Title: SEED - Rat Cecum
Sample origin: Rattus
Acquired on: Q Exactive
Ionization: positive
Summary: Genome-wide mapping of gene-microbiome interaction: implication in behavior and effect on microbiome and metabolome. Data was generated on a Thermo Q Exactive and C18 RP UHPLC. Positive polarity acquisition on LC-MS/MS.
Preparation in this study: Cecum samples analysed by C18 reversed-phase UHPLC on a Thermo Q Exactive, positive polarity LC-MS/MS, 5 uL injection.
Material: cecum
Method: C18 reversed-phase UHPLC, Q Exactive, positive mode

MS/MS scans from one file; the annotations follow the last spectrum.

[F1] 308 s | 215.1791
strong (>30%): 215.179 [C16H23+ precursor]
medium (5-30%): 95.086 [C7H11+] 105.070 [C8H9+] 107.085 [C8H11+] 119.085 [C9H11+ (loss of C7H12)] 121.101 [C9H13+ (loss of C7H10)] 133.101 [C10H13+ (loss of C6H10)] 145.101 [C11H13+ (loss of C5H10)] 159.116 [C12H15+ (loss of C4H8)] 173.132 [C13H17+ (loss of C3H6)]
[F2] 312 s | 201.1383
strong (>30%): 201.138 [C13H17N2+ precursor]
weak (<5%): 73.042 145.101 [C11H13+ (loss of C2H4N2)] 159.116 [C12H15+ (loss of CH2N2)] 172.099 [C11H12N2+•] 186.114 [C12H14N2+•]
[F3] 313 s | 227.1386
strong (>30%): 157.061 [C6H9N2O3+ (loss of C5H10)]
medium (5-30%): 91.054 [C7H7+] 97.029 [C5H5O2+] 107.955 114.056 [C5H8NO2+] 129.066 [C5H9N2O2+ (loss of C6H10O)] 130.068
weak (<5%): 57.979 182.997
[F4] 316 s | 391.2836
strong (>30%): 159.117 [C12H15+] 355.262 [C24H35O2+ (loss of 2 H2O)] 373.273 [C24H37O3+ (loss of H2O)]
medium (5-30%): 81.070 [C6H9+] 105.070 [C8H9+] 133.101 [C10H13+] 145.101 [C11H13+] 199.148 [C15H19+] 337.252 [C24H33O+ (loss of 3 H2O)] 356.267
[F5] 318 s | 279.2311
strong (>30%): 67.054 [C5H7+] 81.070 [C6H9+] 95.085 [C7H11+] 109.101 [C8H13+] 279.232 [C18H31O2+ precursor]
medium (5-30%): 69.070 [C5H9+] 93.070 [C7H9+] 123.117 [C9H15+] 135.117 [C10H15+] 261.221 [C18H29O+ (loss of H2O)]
[F6] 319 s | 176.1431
strong (>30%): 176.143 [C12H18N+ precursor]
medium (5-30%): 95.086 [C7H11+ (loss of C5H7N)] 121.101 [C9H13+ (loss of C3H5N)] 134.096 [C9H12N+ (loss of C3H6)]
weak (<5%): 81.070 [C6H9+ (loss of C6H9N)] 93.070 [C7H9+ (loss of C5H9N)] 107.086 [C8H11+ (loss of C4H7N)] 119.086 [C9H11+ (loss of C3H7N)] 133.101 [C10H13+ (loss of C2H5N)] 159.116 [C12H15+ (loss of NH3)]
[F7] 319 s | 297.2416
strong (>30%): 67.054 [C5H7+] 69.070 [C5H9+] 81.070 [C6H9+] 95.085 [C7H11+] 109.101 [C8H13+] 121.101 [C9H13+] 232.929 279.232 [C18H31O2+ (loss of H2O)] 297.240 [C18H33O3+ precursor]
medium (5-30%): 83.086 [C6H11+]
[F8] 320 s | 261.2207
strong (>30%): 121.101 [C9H13+] 261.220 [C18H29O+ precursor]
medium (5-30%): 81.070 [C6H9+] 93.070 [C7H9+] 95.086 [C7H11+] 133.101 [C10H13+] 135.117 [C10H15+] 147.117 [C11H15+] 161.132 [C12H17+] 243.210 [C18H27+ (loss of H2O)]

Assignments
F1 (215.1791): Composition C16H23+; not identified further.
F2 (201.1383): Composition C13H17N2+; not identified further.
F3 (227.1386): C11H19N2O3+; most likely C11H18N2O3 as [M+H]+. No structure assigned. Likely class: Azolidines.
Structure candidates for C11H18N2O3 [M+H]+, most likely first: pentobarbital, CCCC(C)C1(CC)C(=O)NC(=O)NC1=O, p=0.30; 5-ethyl-5-pentan-3-yl-1,3-diazinane-2,4,6-trione, CCC(CC)C1(CC)C(=O)NC(=O)NC1=O, p=0.07; Amobarbital, CCC1(CCC(C)C)C(=O)N=C(O)NC1=O, p=0.04; 5-ethyl-5-(2-methylbutan-2-yl)-1,3-diazinane-2,4,6-trione, CCC(C)(C)C1(CC)C(=O)NC(=O)NC1=O, p=0.03; none of these, p=0.56
F4 (391.2836): C24H39O4+; most likely C24H38O4 as [M+H]+. No structure assigned. (p = 0.81).
Structure candidates for C24H38O4 [M+H]+, most likely first: CC(CCC(=O)O)C1CCC2C3CC(=O)C4CC(O)CCC4(C)C3CCC12C, p=0.09; 3beta,7beta-Dihydroxychol-5-en-24-oic Acid, CC(CCC(=O)O)C1CCC2C3C(O)C=C4CC(O)CCC4(C)C3CCC12C, p=0.05; none of these, p=0.86
F5 (279.2311): Composition C18H31O2+; not identified further. Possibly an in-source product of F7.
F6 (176.1431): Composition C12H18N+; not identified further. (p = 0.99)
F7 (297.2416): Composition C18H33O3+; not identified further.
F8 (261.2207): Composition C18H29O+; not identified further.
